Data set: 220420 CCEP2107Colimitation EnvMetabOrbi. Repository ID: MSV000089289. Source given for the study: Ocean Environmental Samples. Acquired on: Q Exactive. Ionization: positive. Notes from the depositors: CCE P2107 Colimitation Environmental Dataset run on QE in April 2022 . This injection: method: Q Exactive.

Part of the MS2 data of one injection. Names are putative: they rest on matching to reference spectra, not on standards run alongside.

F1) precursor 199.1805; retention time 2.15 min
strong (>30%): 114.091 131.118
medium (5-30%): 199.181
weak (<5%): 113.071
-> Ion C11H23N2O+, likely [M+H]+ of C11H22N2O; structure open. Estimated probability 0.92.
Structure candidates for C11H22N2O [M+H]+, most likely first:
  CC(=O)NCCCCNC1CCCC1: 0.16
  other: 0.84
Fragment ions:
  199.181 C11H23N2O+ (precursor)
  131.118 C6H15N2O+
  114.091 C6H12NO+
  113.071 C5H9N2O+

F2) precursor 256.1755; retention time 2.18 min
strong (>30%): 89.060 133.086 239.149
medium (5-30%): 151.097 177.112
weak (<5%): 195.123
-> Best structure, with high confidence: pentaethylene glycol, OCCOCCOCCOCCOCCO (C10H22O6, [M+NH4]+). Class: Organooxygen compounds. Estimated probability 0.91.
Structure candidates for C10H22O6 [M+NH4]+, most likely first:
  pentaethylene glycol, OCCOCCOCCOCCOCCO: 0.91
  other: 0.09
Fragment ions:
  239.149 C10H23O6+
  195.123 C8H19O5+ (*OCCOCCOCCOCCO)
  177.112 C8H17O4+ (*CCOCCOCCOCCO)
  151.097 C6H15O4+ (*OCCOCCOCCO)
  89.060 C4H9O2+ (*CCOCCO)

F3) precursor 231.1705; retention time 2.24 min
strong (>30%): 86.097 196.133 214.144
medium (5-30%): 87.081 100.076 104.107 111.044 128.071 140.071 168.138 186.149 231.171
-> Ion C11H23N2O3+, likely [M+H]+ of C11H22N2O3; structure open. Class: Fatty Acyls. Estimated probability 0.73.
Structure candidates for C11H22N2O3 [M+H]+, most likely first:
  NC(=O)CCCCC(=O)NCCCCCO (in silico): 0.14
  other: 0.86
Fragment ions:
  231.171 C11H23N2O3+ (precursor)
  214.144 C11H20NO3+
  196.133 C11H18NO2+
  186.149 C10H20NO2+
  168.138 C10H18NO+
  128.071 C6H10NO2+
  111.044 C6H7O2+
  104.107 C5H14NO+
  100.076 C5H10NO+
  87.081 C5H11O+
  86.097 C5H12N+

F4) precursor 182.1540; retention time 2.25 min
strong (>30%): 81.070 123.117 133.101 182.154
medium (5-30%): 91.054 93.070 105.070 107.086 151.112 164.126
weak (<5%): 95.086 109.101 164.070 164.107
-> Ion formula C11H20NO+; adduct and structure open. Estimated probability 1.00.
Fragment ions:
  182.154 C11H20NO+ (precursor)
  151.112 C10H15O+
  123.117 C9H15+
  109.101 C8H13+
  107.086 C8H11+
  105.070 C8H9+
  95.086 C7H11+
  93.070 C7H9+
  91.054 C7H7+
  81.070 C6H9+

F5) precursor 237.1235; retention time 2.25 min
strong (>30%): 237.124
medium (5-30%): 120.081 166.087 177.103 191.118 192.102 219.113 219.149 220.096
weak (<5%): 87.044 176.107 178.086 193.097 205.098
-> Ion formula C12H17N2O3+; adduct and structure open. Estimated probability 1.00.
Fragment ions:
  237.124 C12H17N2O3+ (precursor)
  219.113 C12H15N2O2+
  205.098 C11H13N2O2+
  193.097 C10H13N2O2+
  192.102 C11H14NO2+
  191.118 C11H15N2O+
  178.086 C10H12NO2+
  177.103 C10H13N2O+
  176.107 C11H14NO+
  166.087 C9H12NO2+
  120.081 C8H10N+
  87.044 C4H7O2+

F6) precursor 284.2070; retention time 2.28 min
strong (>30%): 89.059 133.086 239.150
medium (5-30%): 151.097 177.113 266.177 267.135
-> Ion C12H30NO6+, likely [M+NH4]+ of C12H26O6; structure open. Class: Organooxygen compounds. Estimated probability 0.91.
Structure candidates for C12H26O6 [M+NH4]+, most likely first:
  3,6,9,12,15-Pentaoxaheptadecan-1-ol, CCOCCOCCOCCOCCOCCO: 0.41
  other: 0.59
Fragment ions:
  239.150 C10H23O6+
  151.097 C6H15O4+

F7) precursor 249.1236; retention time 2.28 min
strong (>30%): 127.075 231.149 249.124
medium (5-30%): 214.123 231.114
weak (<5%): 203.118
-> Ion formula C13H17N2O3+; adduct and structure open. Estimated probability 0.96.
Structure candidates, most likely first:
  CC(NCCc1c[nH]c2ccc(O)cc12)C(=O)O as [M+H]+: 0.05
  jenamidine B, CC(=CC(C)O)C1=CC(=O)N2CCCC(=O)C2(O)N1 as [M+H-H2O]+: 0.04
  Cc1c(CO)c2c(n1C)C(=O)C=C(N(C)C)C2=O as [M+H]+: 0.03
  other: 0.88
Fragment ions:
  249.124 C13H17N2O3+ (precursor)
  203.118 C12H15N2O+
  127.075 C7H11O2+

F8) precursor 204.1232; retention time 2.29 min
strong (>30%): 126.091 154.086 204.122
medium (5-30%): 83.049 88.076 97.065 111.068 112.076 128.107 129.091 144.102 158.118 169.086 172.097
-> Ion formula C9H18NO4+; adduct and structure open. Estimated probability 1.00.
Fragment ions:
  204.122 C9H18NO4+ (precursor)
  172.097 C8H14NO3+
  169.086 C9H13O3+
  158.118 C8H16NO2+
  154.086 C8H12NO2+
  129.091 C7H13O2+
  97.065 C6H9O+
  83.049 C5H7O+

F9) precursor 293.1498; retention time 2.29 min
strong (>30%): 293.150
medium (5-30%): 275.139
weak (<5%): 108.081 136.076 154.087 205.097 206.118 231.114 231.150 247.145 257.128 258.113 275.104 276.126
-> Ion formula C15H21N2O4+; adduct and structure open. Estimated probability 1.00.
Fragment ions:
  293.150 C15H21N2O4+ (precursor)
  275.139 C15H19N2O3+
  258.113 C15H16NO3+
  257.128 C15H17N2O2+
  247.145 C14H19N2O2+
  206.118 C12H16NO2+
  205.097 C11H13N2O2+
  154.087 C8H12NO2+
  136.076 C8H10NO+
  108.081 C7H10N+

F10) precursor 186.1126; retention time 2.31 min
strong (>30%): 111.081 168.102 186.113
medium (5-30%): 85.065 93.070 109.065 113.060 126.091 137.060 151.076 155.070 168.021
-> Ion formula C9H16NO3+; adduct and structure open. Estimated probability 1.00.
Fragment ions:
  186.113 C9H16NO3+ (precursor)
  168.102 C9H14NO2+
  155.070 C8H11O3+
  151.076 C9H11O2+
  137.060 C8H9O2+
  126.091 C7H12NO+
  113.060 C6H9O2+
  111.081 C7H11O+
  109.065 C7H9O+
  93.070 C7H9+
  85.065 C5H9O+

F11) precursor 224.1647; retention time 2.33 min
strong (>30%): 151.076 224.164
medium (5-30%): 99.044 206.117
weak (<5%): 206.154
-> Ion formula C13H22NO2+; adduct and structure open. Estimated probability 0.99.
Fragment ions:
  224.164 C13H22NO2+ (precursor)
  206.154 C13H20NO+
  151.076 C9H11O2+
  99.044 C5H7O2+

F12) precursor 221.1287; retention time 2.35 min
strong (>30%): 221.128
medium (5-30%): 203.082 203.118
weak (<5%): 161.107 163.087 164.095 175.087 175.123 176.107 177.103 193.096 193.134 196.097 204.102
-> Ion formula C12H17N2O2+; adduct and structure open. Estimated probability 0.99.
Fragment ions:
  221.128 C12H17N2O2+ (precursor)
  204.102 C12H14NO2+
  203.118 C12H15N2O+
  193.134 C11H17N2O+
  177.103 C10H13N2O+
  176.107 C11H14NO+
  175.123 C11H15N2+
  175.087 C10H11N2O+
  164.095 C9H12N2O+•
  163.087 C9H11N2O+
  161.107 C10H13N2+

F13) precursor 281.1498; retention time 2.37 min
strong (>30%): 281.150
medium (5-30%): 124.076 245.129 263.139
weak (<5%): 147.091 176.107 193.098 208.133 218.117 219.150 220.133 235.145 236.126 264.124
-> Ion formula C14H21N2O4+; adduct and structure open. Estimated probability 0.95.
Fragment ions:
  281.150 C14H21N2O4+ (precursor)
  263.139 C14H19N2O3+
  245.129 C14H17N2O2+
  235.145 C13H19N2O2+
  220.133 C13H18NO2+
  219.150 C13H19N2O+
  218.117 C13H16NO2+
  208.133 C12H18NO2+
  193.098 C10H13N2O2+
  176.107 C11H14NO+
  147.091 C9H11N2+
  124.076 C7H10NO+

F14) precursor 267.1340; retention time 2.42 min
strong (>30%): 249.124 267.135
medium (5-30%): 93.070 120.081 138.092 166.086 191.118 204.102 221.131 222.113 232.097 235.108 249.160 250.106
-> Ion formula C13H19N2O4+; adduct and structure open. Estimated probability 0.91.
Fragment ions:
  267.135 C13H19N2O4+ (precursor)
  249.124 C13H17N2O3+
  235.108 C12H15N2O3+
  232.097 C13H14NO3+
  222.113 C12H16NO3+
  204.102 C12H14NO2+
  191.118 C11H15N2O+
  166.086 C9H12NO2+
  138.092 C8H12NO+
  120.081 C8H10N+
  93.070 C7H9+

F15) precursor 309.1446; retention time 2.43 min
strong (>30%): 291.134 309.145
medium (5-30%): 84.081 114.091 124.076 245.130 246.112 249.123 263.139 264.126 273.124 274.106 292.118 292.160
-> Ion formula C15H21N2O5+; adduct and structure open. Estimated probability 1.00.
Fragment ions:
  309.145 C15H21N2O5+ (precursor)
  292.118 C15H18NO5+
  291.134 C15H19N2O4+
  273.124 C15H17N2O3+
  263.139 C14H19N2O3+
  249.123 C13H17N2O3+
  246.112 C14H16NO3+
  124.076 C7H10NO+
  114.091 C6H12NO+
  84.081 C5H10N+

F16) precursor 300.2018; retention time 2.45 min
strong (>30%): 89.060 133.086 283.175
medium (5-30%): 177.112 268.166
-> Best structure, with high confidence: Hexaethylene glycol, OCCOCCOCCOCCOCCOCCO (C12H26O7, [M+NH4]+). Class: Organooxygen compounds. Estimated probability 0.95.
Structure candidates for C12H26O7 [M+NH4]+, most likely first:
  Hexaethylene glycol, OCCOCCOCCOCCOCCOCCO: 0.95
  other: 0.05
Fragment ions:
  283.175 C12H27O7+
  89.060 C4H9O2+ (*CCOCCO)

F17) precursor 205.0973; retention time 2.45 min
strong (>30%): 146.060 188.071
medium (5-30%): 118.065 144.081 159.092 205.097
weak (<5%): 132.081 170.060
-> Putatively Tryptophan (C11H12N2O2, [M+H]+): NC(Cc1c[nH]c2ccccc12)C(=O)O The spectrum does not separate it from O=C(O)CNCc1c[nH]c2ccccc12. Class: Organoheterocyclic compounds > Indoles and derivatives.
Fragment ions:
  205.097 C11H13N2O2+ (precursor)
  188.071 C11H10NO2+
  170.060 C11H8NO+
  159.092 C10H11N2+
  146.060 C9H8NO+
  144.081 C10H10N+
  132.081 C9H10N+
  118.065 C8H8N+

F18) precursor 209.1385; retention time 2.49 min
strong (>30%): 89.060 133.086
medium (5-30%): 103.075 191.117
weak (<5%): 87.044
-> Ion C9H21O5+, likely [M+H]+ of C9H20O5; structure open. Estimated probability 0.94.
Structure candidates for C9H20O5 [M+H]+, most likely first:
  COCCOCCOCCOCCO: 0.28
  3-[2-[2-(2-hydroxyethoxy)ethoxy]ethoxy]propan-1-ol, OCCCOCCOCCOCCO (in silico): 0.05
  other: 0.67
Fragment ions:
  103.075 C5H11O2+
  89.060 C4H9O2+
  87.044 C4H7O2+

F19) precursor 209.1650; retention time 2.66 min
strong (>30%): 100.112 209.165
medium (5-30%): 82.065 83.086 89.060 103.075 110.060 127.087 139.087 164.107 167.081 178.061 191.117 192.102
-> Ion formula C12H21N2O+; adduct and structure open. Estimated probability 0.91.
Fragment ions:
  209.165 C12H21N2O+ (precursor)
  164.107 C10H14NO+
  139.087 C7H11N2O+
  127.087 C6H11N2O+
  110.060 C6H8NO+
  100.112 C6H14N+
  83.086 C6H11+
  82.065 C5H8N+

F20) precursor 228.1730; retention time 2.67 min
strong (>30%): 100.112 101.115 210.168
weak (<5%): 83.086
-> Unknown.

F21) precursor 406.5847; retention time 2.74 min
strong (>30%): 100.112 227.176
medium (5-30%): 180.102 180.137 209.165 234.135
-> Unknown.

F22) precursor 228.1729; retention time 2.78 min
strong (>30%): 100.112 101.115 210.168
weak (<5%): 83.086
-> Not annotated.

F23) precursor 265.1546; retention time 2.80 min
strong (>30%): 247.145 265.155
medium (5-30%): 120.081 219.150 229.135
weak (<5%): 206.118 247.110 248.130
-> Ion formula C14H21N2O3+; adduct and structure open. Estimated probability 1.00.
Fragment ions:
  265.155 C14H21N2O3+ (precursor)
  247.145 C14H19N2O2+
  229.135 C14H17N2O+
  219.150 C13H19N2O+
  206.118 C12H16NO2+
  120.081 C8H10N+

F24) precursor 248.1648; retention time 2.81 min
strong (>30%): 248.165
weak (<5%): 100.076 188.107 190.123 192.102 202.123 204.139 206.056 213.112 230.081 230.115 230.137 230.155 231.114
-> Ion formula C15H22NO2+; adduct and structure open. Estimated probability 1.00.
Fragment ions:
  248.165 C15H22NO2+ (precursor)
  230.155 C15H20NO+
  204.139 C13H18NO+
  202.123 C13H16NO+
  192.102 C11H14NO2+
  190.123 C12H16NO+
  188.107 C12H14NO+
  100.076 C5H10NO+

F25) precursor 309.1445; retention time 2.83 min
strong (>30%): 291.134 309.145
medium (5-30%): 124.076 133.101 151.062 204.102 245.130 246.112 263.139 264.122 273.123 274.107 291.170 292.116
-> Ion formula C15H21N2O5+; adduct and structure open. Estimated probability 1.00.
Fragment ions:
  309.145 C15H21N2O5+ (precursor)
  291.134 C15H19N2O4+
  273.123 C15H17N2O3+
  263.139 C14H19N2O3+
  246.112 C14H16NO3+
  245.130 C14H17N2O2+
  204.102 C12H14NO2+
  124.076 C7H10NO+

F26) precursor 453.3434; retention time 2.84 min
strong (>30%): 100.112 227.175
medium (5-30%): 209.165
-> Ion formula C24H45N4O4+; adduct and structure open. Estimated probability 0.91.
Fragment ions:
  227.175 C12H23N2O2+
  209.165 C12H21N2O+
  100.112 C6H14N+

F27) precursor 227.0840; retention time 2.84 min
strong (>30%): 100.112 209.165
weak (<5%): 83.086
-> No confident match or formula.

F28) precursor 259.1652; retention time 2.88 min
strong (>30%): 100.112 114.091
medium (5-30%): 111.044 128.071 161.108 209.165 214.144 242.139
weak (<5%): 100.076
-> Ion C12H23N2O4+, likely [M+H]+ of C12H22N2O4; structure open. Estimated probability 0.96.
Fragment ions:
  242.139 C12H20NO4+
  214.144 C11H20NO3+
  161.108 C10H13N2+
  128.071 C6H10NO2+
  114.091 C6H12NO+
  111.044 C6H7O2+
  100.112 C6H14N+
  100.076 C5H10NO+

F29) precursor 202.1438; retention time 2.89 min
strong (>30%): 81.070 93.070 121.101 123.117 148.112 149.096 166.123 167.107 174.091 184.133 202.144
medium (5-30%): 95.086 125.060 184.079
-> Ion C10H20NO3+, likely [M+H]+ of C10H19NO3; structure open. Estimated probability 0.91.
Fragment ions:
  202.144 C10H20NO3+ (precursor)
  184.133 C10H18NO2+
  167.107 C10H15O2+
  166.123 C10H16NO+
  149.096 C10H13O+
  148.112 C10H14N+
  125.060 C7H9O2+
  123.117 C9H15+
  95.086 C7H11+
  93.070 C7H9+
  81.070 C6H9+

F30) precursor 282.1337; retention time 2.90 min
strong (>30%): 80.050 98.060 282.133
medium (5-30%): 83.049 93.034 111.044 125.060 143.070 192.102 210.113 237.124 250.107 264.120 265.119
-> Ion formula C14H20NO5+; adduct and structure open. Estimated probability 0.99.
Fragment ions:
  282.133 C14H20NO5+ (precursor)
  250.107 C13H16NO4+
  210.113 C11H16NO3+
  192.102 C11H14NO2+
  143.070 C7H11O3+
  125.060 C7H9O2+
  111.044 C6H7O2+
  98.060 C5H8NO+
  93.034 C6H5O+
  83.049 C5H7O+
  80.050 C5H6N+

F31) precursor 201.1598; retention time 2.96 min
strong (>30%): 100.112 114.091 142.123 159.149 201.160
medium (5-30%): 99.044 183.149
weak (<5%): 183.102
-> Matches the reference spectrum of N,n'-diacetyl-1,6-diaminohexane. Formula C10H20N2O2, ion [M+H]+, structure CC(=O)NCCCCCCNC(C)=O. (Organic acids and derivatives > Carboxylic acids and derivatives).
Fragment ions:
  201.160 C10H21N2O2+ (precursor)
  183.149 C10H19N2O+
  159.149 C8H19N2O+
  142.123 C8H16NO+ (*CCCCCCNC(C)=O)
  100.112 C6H14N+

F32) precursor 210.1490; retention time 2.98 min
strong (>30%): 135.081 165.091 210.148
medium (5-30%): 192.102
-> Ion formula C12H20NO2+; adduct and structure open. Estimated probability 1.00.
Fragment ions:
  210.148 C12H20NO2+ (precursor)
  165.091 C10H13O2+
  135.081 C9H11O+

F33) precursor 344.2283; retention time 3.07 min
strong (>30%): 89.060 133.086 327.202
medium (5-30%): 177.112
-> Best structure, with high confidence: heptaethylene glycol, OCCOCCOCCOCCOCCOCCOCCO (C14H30O8, [M+NH4]+). Class: Organooxygen compounds. Estimated probability 0.96.
Structure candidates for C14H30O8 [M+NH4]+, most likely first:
  heptaethylene glycol, OCCOCCOCCOCCOCCOCCOCCO: 0.96
  other: 0.04
Fragment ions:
  327.202 C14H31O8+
  177.112 C8H17O4+ (*CCOCCOCCOCCO)
  89.060 C4H9O2+ (*CCOCCO)
